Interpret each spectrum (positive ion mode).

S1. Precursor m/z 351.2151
peaks = [(131.074, 5), (147.126, 5), (159.116, 8, "C12H15+"), (173.130, 17, "C13H17+"), (174.129, 4), (189.163, 13, "C14H21+"), (199.155, 4), (205.121, 6, "C13H17O2+"), (219.136, 5, "C14H19O2+"), (241.194, 8, "C18H25+"), (243.213, 11, "C18H27+"), (255.157, 4), (257.197, 4), (259.210, 14), (261.219, 14, "C18H29O+"), (287.197, 9, "C19H27O2+"), (289.216, 6, "C19H29O2+"), (305.218, 8), (333.203, 100, "C20H29O4+"), (333.254, 5), (334.216, 18), (335.220, 6)]
ID: C20H31O5+; most likely C20H30O5 as [M+H]+. No structure assigned. Eluted at 4.6 min.

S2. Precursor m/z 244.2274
peaks = [(95.083, 1), (109.101, 1, "C8H13+"), (123.115, 1, "C9H15+"), (183.172, 2, "C12H23O+"), (192.181, 1), (197.144, 1), (215.175, 1), (226.218, 5, "C14H28NO+"), (227.201, 12, "C14H27O2+"), (228.188, 1), (244.225, 100, "C14H30NO2+ precursor")]
ID: The ion is C14H30NO2+. Eluted at 5.3 min.

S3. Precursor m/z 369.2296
peaks = [(83.089, 4), (85.100, 100, "C6H13+"), (86.101, 4), (89.059, 5, "C4H9O2+"), (98.098, 2), (99.116, 61, "C7H15+"), (100.120, 7), (107.069, 62, "C4H11O3+"), (111.113, 3), (113.132, 56, "C8H17+"), (114.135, 3), (127.148, 49, "C9H19+"), (141.156, 2), (183.210, 8, "C13H27+"), (185.026, 2), (187.026, 8), (228.052, 2), (289.274, 41, "C17H37O3+"), (290.283, 5), (327.198, 3), (345.212, 5), (369.230, 8, "C17H37O6S+ precursor")]
ID: C17H37O6S+; most likely C17H36O6S as [M+H]+. No structure assigned. Likely class: Organic sulfuric acids and derivatives. Eluted at 5.8 min.
Structure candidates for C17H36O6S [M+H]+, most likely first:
  2-(2-tridecoxyethoxy)ethyl hydrogen sulfate, CCCCCCCCCCCCCOCCOCCOS(=O)(=O)O 27%
  2-(2-tridecan-2-yloxyethoxy)ethyl hydrogen sulfate, CCCCCCCCCCCC(C)OCCOCCOS(=O)(=O)O 7%
  something else 66%

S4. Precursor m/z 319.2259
peaks = [(109.102, 1, "C8H13+"), (147.113, 2), (149.093, 3), (163.142, 1), (165.126, 3, "C11H17O+"), (172.121, 1), (188.157, 1), (191.142, 2, "C13H19O+"), (195.099, 1), (199.145, 1, "C15H19+"), (203.140, 1), (217.157, 4, "C15H21O+"), (231.213, 1), (245.227, 1, "C18H29+"), (255.208, 9, "C19H27+"), (257.220, 1), (272.209, 1), (273.219, 11, "C19H29O+"), (274.220, 2), (275.231, 1), (301.215, 3, "C20H29O2+"), (319.225, 100, "C20H31O3+ precursor")]
ID: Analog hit: 7-oxo-13-epi-pimara-8,15-dien-18-oic acid | C=CC1(C)CCC2=C(C1)C(=O)CC1C(C)(C(=O)O)CCCC21C | [M+H]+ | delta +2.0157 | +H2. 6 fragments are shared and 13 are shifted. Ion C20H31O3+, neutral C20H30O3. The link is tentative. Eluted at 5.9 min.

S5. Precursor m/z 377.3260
peaks = [(89.058, 5), (103.071, 8), (113.130, 6), (127.147, 6, "C9H19+"), (133.085, 25), (134.088, 6), (149.134, 6, "C11H17+"), (152.104, 9), (177.105, 5), (195.122, 77, "C8H19O5+"), (255.233, 7), (256.252, 5), (263.166, 5), (271.262, 7, "C17H35O2+"), (272.280, 5), (289.136, 7), (301.213, 5), (319.233, 4), (341.196, 5), (357.306, 4), (375.283, 5), (377.324, 100, "C21H45O5+ precursor")]
ID: C21H45O5+; most likely C21H44O5 as [M+H]+. No structure assigned. Likely class: Organooxygen compounds. Eluted at 6.0 min.
Structure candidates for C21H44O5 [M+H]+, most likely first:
  2-[2-[2-(2-tridecoxyethoxy)ethoxy]ethoxy]ethanol, CCCCCCCCCCCCCOCCOCCOCCOCCO 38%
  1-[2-[2-[2-(2-hexoxyethoxy)ethoxy]ethoxy]ethoxy]heptane, CCCCCCCOCCOCCOCCOCCOCCCCCC 4%
  2-[2-[2-(2-tridecan-7-yloxyethoxy)ethoxy]ethoxy]ethanol, CCCCCCC(CCCCCC)OCCOCCOCCOCCO 4%
  2-[2-[2-(2-tridecan-6-yloxyethoxy)ethoxy]ethoxy]ethanol, CCCCCCCC(CCCCC)OCCOCCOCCOCCO 4%
  something else 50%

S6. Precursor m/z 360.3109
peaks = [(212.239, 2), (254.246, 100, "C16H32NO+"), (255.249, 15), (318.300, 2), (360.307, 20, "C20H42NO4+ precursor")]
ID: C20H42NO4+; most likely C20H41NO4 as [M+H]+. No structure assigned. Likely class: Carboxylic acids and derivatives. Eluted at 6.1 min.
Structure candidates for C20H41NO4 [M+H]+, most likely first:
  CCCCCCCCCCCCN(CCOCCOCCO)C(C)=O (in silico) 14%
  something else 86%

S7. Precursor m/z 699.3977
peaks = [(177.109, 2), (575.412, 21, "C29H60NaO9+"), (576.415, 4), (615.504, 3), (619.438, 100, "C31H64NaO10+"), (620.442, 43), (621.453, 6)]
ID: C31H64NaO13S+; most likely C31H64O13S as [M+Na]+. No structure assigned. Eluted at 6.2 min.
Structure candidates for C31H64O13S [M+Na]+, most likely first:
  CCCCCCCCCCCCCOCCOCCOCCOCCOCCOCCOCCOCCOCCOS(=O)(=O)O 49%
  something else 51%

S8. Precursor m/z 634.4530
peaks = [(89.057, 4), (121.066, 3, "C8H9O+"), (127.144, 2), (133.082, 7), (177.111, 7, "C8H17O4+"), (221.141, 2), (247.203, 9, "C17H27O+"), (248.206, 2), (291.230, 11, "C19H31O2+"), (292.239, 2), (335.255, 2, "C21H35O3+"), (371.226, 2, "C16H35O9+"), (513.371, 2), (529.367, 2, "C29H53O8+"), (553.425, 14, "C29H61O9+"), (554.425, 3, "C28H60NO9+"), (573.393, 3, "C31H57O9+"), (617.419, 16, "C33H61O10+"), (618.422, 5), (619.445, 2), (631.396, 2), (634.447, 100, "C33H64NO10+ precursor")]
ID: The ion is C33H64NO10+. Eluted at 6.5 min.

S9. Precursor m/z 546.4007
peaks = [(89.059, 4), (121.065, 3, "C8H9O+"), (127.147, 2), (133.084, 8), (165.091, 4, "C10H13O2+"), (177.112, 7), (209.118, 3, "C12H17O3+"), (221.138, 2), (247.205, 12, "C17H27O+"), (248.207, 3), (273.225, 2), (291.236, 8), (315.173, 2), (335.256, 2), (403.232, 7, "C20H35O8+"), (465.376, 4, "C25H53O7+"), (485.341, 2), (529.373, 59, "C29H53O8+"), (530.375, 15), (531.378, 3), (541.879, 2), (546.397, 100, "C29H56NO8+ precursor")]
ID: C29H56NO8+; most likely C29H52O8 as [M+NH4]+. No structure assigned. Likely class: Benzene and substituted derivatives. Eluted at 6.5 min.
Structure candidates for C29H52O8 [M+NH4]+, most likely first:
  CCCCCCC(C)(C)c1ccc(OCCOCCOCCOCCOCCOCCOCCO)cc1 31%
  CCCCCCCCCc1ccc(OCCOCCOCCOCCOCCOCCOCCO)cc1 15%
  CCC(C)CCC(CC)c1ccc(OCCOCCOCCOCCOCCOCCOCCO)cc1 5%
  CC(C)CCCCCCc1ccc(OCCOCCOCCOCCOCCOCCOCCO)cc1 4%
  something else 45%

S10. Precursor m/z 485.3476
peaks = [(85.100, 7, "C6H13+"), (89.057, 26), (121.064, 10, "C8H9O+"), (133.085, 34), (147.082, 6, "C10H11O+"), (165.094, 12), (177.113, 18), (195.115, 7, "C15H15+"), (209.118, 9, "C12H17O3+"), (221.136, 5), (247.203, 33, "C17H27O+"), (253.145, 6, "C14H21O4+"), (271.163, 7), (291.230, 23, "C19H31O2+"), (292.234, 11), (315.178, 8, "C16H27O6+"), (335.253, 6), (359.206, 68, "C18H31O7+"), (360.204, 10), (441.337, 20), (479.327, 6), (485.348, 100, "C27H49O7+ precursor")]
ID: C27H49O7+; most likely C27H48O7 as [M+H]+. No structure assigned. Likely class: Benzene and substituted derivatives. Eluted at 6.5 min.
Structure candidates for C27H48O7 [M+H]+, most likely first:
  CCCCCCC(C)(C)c1ccc(OCCOCCOCCOCCOCCOCCO)cc1 26%
  CCCCCCCCCc1ccc(OCCOCCOCCOCCOCCOCCO)cc1 5%
  something else 69%

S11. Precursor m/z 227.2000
peaks = [(81.069, 16, "C6H9+"), (85.099, 10, "C6H13+"), (97.068, 11), (97.100, 39, "C7H13+"), (107.082, 22), (109.101, 34, "C8H13+"), (111.115, 33, "C8H15+"), (114.959, 13), (122.104, 13), (125.094, 32, "C8H13O+"), (126.098, 12), (129.089, 10), (139.110, 16, "C9H15O+"), (139.147, 15, "C10H19+"), (153.126, 58, "C10H17O+"), (184.904, 13), (191.179, 91, "C14H23+"), (192.182, 21), (198.147, 10), (209.190, 100, "C14H25O+"), (210.195, 19), (227.199, 74, "C14H27O2+ precursor")]
ID: C14H27O2+; most likely C14H26O2 as [M+H]+. No structure assigned. Eluted at 6.6 min.
Structure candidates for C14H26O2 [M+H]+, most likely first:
  delta-Tetradecalactone, CCCCCCCCCC1CCCC(=O)O1 20%
  gamma-Tetradecalactone, CCCCCCCCCCC1CCC(=O)O1 5%
  something else 75%

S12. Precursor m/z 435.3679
peaks = [(85.065, 5, "C5H9O+"), (89.059, 39), (101.058, 5, "C5H9O2+"), (101.096, 5, "C6H13O+"), (117.089, 11, "C6H13O2+"), (133.085, 56), (141.157, 6), (155.181, 7, "C11H23+"), (177.109, 5), (196.123, 7), (197.224, 6), (228.116, 10), (239.148, 63, "C10H23O6+"), (240.152, 7), (241.248, 8), (285.280, 15, "C18H37O2+"), (303.291, 6, "C18H39O3+"), (311.214, 6), (329.308, 9, "C20H41O3+"), (347.324, 5), (391.340, 6, "C22H47O5+"), (435.368, 100, "C24H51O6+ precursor")]
ID: C24H51O6+; most likely C24H50O6 as [M+H]+. No structure assigned. Likely class: Organooxygen compounds. Eluted at 7.4 min.
Structure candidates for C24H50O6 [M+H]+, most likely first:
  CCCCCCCCCCCCCCOCCOCCOCCOCCOCCO 47%
  something else 53%

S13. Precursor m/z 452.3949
peaks = [(89.059, 4), (101.067, 3), (113.135, 4), (127.149, 3), (133.084, 6), (177.113, 4), (177.162, 3), (221.146, 3), (239.151, 19), (253.097, 3), (285.283, 6), (312.199, 3), (329.297, 5), (343.005, 3), (374.793, 3), (391.334, 3), (413.180, 3), (435.366, 100, "C24H51O6+"), (436.306, 3), (436.376, 18), (437.380, 3), (452.395, 10, "C24H54NO6+ precursor")]
ID: The ion is C24H54NO6+. Another ion of the same compound would help confirm this. Eluted at 7.4 min.

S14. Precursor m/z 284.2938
peaks = [(85.100, 100, "C6H13+"), (86.104, 4), (97.099, 2), (99.115, 44, "C7H15+"), (100.119, 6), (113.132, 45, "C8H17+"), (114.134, 4), (127.147, 29, "C9H19+"), (140.140, 3), (141.163, 24, "C10H21+"), (142.164, 4), (155.179, 26, "C11H23+"), (156.179, 5), (169.194, 20, "C12H25+"), (170.194, 4), (183.209, 11, "C13H27+"), (225.257, 16, "C16H33+"), (226.260, 3), (261.893, 2)]
ID: The ion is C18H38NO+. Eluted at 8.0 min.

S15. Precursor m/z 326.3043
peaks = [(81.068, 4), (85.104, 4), (95.085, 13, "C7H11+"), (109.101, 16, "C8H13+"), (111.117, 9, "C8H15+"), (123.118, 8, "C9H15+"), (125.125, 4), (127.148, 4), (183.161, 4), (187.162, 4), (243.893, 6), (247.240, 6, "C18H31+"), (249.259, 9, "C18H33+"), (267.264, 41), (268.271, 9), (285.278, 100, "C18H37O2+"), (286.280, 31), (303.286, 14), (304.278, 5), (309.312, 4), (310.289, 4), (326.301, 43, "C20H40NO2+ precursor")]
ID: The ion is C20H40NO2+. Eluted at 8.2 min.

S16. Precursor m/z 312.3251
peaks = [(85.100, 100, "C6H13+"), (86.102, 4), (97.102, 3), (99.116, 45, "C7H15+"), (113.131, 59, "C8H17+"), (114.133, 5), (127.146, 49), (128.154, 3), (141.162, 35, "C10H21+"), (142.167, 5), (155.179, 25, "C11H23+"), (156.181, 7), (169.194, 24, "C12H25+"), (170.198, 3), (183.209, 18, "C13H27+"), (184.217, 3), (197.224, 14), (198.224, 2), (211.242, 4, "C15H31+"), (253.290, 17, "C18H37+"), (254.296, 5), (294.314, 2)]
ID: The ion is C20H42NO+. Eluted at 8.6 min.

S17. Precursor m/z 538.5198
peaks = [(158.964, 19), (201.865, 9), (216.918, 28), (252.268, 11, "C17H34N+"), (264.268, 38, "C18H34N+"), (265.270, 18), (282.277, 24, "C18H36NO+"), (332.834, 10), (335.873, 11), (336.921, 10), (349.824, 15), (352.268, 9), (363.785, 11), (364.790, 11), (404.823, 9), (477.487, 9), (489.823, 13), (520.504, 42, "C34H66NO2+"), (521.513, 9), (535.435, 14), (536.445, 13), (536.613, 100)]
ID: Lipid: Cer 18:1;O2/16:0 (C34H67NO3, [M+H]+). Double-bond positions are not determined. Eluted at 9.9 min.

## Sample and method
Organism or sample type: Homo sapiens
MS platform: maXis
Study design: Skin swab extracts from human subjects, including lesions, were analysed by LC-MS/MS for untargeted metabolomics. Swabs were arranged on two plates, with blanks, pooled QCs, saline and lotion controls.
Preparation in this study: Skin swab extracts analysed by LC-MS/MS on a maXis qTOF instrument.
This injection: material: skin swab extract
Project: skin swabs
Tags: skin swabs, lesions
Accession: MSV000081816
